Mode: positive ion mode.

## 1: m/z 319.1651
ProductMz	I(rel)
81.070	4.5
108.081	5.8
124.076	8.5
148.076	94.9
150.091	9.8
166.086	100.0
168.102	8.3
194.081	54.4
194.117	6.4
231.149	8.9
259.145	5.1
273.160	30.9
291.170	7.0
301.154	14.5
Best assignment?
C17H23N2O4+; most likely C17H22N2O4 as [M+H]+. No structure assigned. Retention 3.5 min.
Peaks: 291.170 C16H23N2O3+ (loss of CO) | 273.160 C16H21N2O2+ (loss of CH2O2) | 259.145 C15H19N2O2+ (loss of C2H4O2) | 231.149 C14H19N2O+ (loss of C3H4O3) | 194.117 C11H16NO2+ (loss of C6H7NO2) | 194.081 C10H12NO3+ (loss of C7H11NO) | 168.102 C9H14NO2+ (loss of C8H9NO2) | 166.086 C9H12NO2+ (loss of C8H11NO2) | 150.091 C9H12NO+ (loss of C8H11NO3) | 148.076 C9H10NO+ (loss of C8H13NO3) | 124.076 C7H10NO+ (loss of C10H13NO3) | 108.081 C7H10N+ | 81.070 C6H9+

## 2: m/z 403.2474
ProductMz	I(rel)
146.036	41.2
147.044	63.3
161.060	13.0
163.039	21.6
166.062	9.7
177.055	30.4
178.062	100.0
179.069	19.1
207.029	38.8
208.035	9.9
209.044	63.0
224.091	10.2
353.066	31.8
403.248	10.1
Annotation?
Composition C24H35O5+; not identified further. Retention 3.5 min.
Peaks: 403.248 C24H35O5+ (precursor) | 209.044 C10H9O5+ (loss of C14H26) | 207.029 C10H7O5+ (loss of C14H28) | 178.062 C10H10O3+• | 177.055 C10H9O3+ | 163.039 C9H7O3+ | 161.060 C10H9O2+ | 147.044 C9H7O2+ | 146.036 C9H6O2+•

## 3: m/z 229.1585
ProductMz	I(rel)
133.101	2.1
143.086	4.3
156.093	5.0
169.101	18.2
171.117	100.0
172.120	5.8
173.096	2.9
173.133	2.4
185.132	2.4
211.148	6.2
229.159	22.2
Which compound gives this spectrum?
Composition C16H21O+; not identified further. Retention 3.5 min.
Peaks: 229.159 C16H21O+ (precursor) | 211.148 C16H19+ (loss of H2O) | 171.117 C13H15+ (loss of C3H6O) | 169.101 C13H13+ (loss of C3H8O) | 143.086 C11H11+ (loss of C5H10O)

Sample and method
Species: Rattus norvegicus
Mass spectrometer: Q Exactive
Preparation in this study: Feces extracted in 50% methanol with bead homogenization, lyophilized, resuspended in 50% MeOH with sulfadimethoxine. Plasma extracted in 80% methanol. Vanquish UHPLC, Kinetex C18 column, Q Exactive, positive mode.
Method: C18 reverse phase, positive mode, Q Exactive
Extract: methanol-water methanol-water (1:1)
Latitude and longitude as deposited: 42.06 N, 87.67 W
Time: time point 2
Strain: Sprague Dawley
Treatment: prebiotic diet (GOS and polydextrose)
Material: feces
Study: ONR Primary - Stool and Plasma
